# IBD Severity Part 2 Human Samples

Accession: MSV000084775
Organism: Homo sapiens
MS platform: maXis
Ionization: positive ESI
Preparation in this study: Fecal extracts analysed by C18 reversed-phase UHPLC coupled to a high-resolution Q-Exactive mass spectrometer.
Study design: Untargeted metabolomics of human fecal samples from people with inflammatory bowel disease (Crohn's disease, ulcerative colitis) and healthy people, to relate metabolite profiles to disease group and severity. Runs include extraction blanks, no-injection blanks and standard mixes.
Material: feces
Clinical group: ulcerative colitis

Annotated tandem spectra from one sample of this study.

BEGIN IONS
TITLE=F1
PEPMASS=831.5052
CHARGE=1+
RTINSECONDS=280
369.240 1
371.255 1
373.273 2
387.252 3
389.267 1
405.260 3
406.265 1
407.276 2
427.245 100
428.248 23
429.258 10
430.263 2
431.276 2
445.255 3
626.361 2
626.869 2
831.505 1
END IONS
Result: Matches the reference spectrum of 3a-7,12-diketo-cholanic-acid. Formula C24H36O5, ion [2M+Na]+, structure CC(CCC(=O)O)C1CCC2C3C(=O)CC4CC(O)CCC4(C)C3CC(=O)C12C. Stereochemistry is not determined.

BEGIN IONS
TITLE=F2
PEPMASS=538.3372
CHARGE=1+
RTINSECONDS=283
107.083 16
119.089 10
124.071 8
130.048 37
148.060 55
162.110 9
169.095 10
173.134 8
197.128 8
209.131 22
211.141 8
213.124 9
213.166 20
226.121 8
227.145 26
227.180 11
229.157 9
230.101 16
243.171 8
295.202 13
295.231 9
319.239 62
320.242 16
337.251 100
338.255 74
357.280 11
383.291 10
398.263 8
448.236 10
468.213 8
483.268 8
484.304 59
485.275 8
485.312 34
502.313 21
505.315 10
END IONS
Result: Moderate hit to Glu-CA, CC(CCC(=O)NC(CCC(=O)O)C(=O)O)C1CCC2C3C(O)CC4CC(O)CCC4(C)C3CC(O)C12C; C29H47NO8 as [M+H]+. The formula is firmer than the structure.

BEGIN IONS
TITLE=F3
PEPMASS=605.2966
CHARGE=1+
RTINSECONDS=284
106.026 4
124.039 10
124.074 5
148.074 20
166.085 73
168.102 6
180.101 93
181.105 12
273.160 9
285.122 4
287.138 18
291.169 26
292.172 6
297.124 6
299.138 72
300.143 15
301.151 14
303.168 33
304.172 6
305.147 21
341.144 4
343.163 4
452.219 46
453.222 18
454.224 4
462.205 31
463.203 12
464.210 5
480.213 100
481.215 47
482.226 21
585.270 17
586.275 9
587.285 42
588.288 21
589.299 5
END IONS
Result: Ion C33H41N4O7+, likely [M+H]+ of C33H40N4O7; structure open.

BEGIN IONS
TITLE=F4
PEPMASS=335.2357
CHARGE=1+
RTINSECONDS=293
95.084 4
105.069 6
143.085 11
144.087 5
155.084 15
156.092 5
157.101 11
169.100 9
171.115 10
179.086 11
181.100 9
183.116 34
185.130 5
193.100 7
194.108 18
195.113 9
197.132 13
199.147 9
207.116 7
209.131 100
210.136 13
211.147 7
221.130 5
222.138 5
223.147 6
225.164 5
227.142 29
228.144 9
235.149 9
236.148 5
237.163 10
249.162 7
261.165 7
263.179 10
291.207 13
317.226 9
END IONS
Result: Composition C24H31O+; not identified further.

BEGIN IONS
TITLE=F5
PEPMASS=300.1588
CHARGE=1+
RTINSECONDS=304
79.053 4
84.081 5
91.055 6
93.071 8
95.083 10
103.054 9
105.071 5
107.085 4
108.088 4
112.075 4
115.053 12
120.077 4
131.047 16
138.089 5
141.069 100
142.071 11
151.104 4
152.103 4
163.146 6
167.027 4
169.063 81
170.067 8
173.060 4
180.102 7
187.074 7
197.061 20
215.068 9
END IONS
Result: Main product ions: 169.063 C12H9O+, 141.069 C11H9+. Composition C18H22NO3+; not identified further.
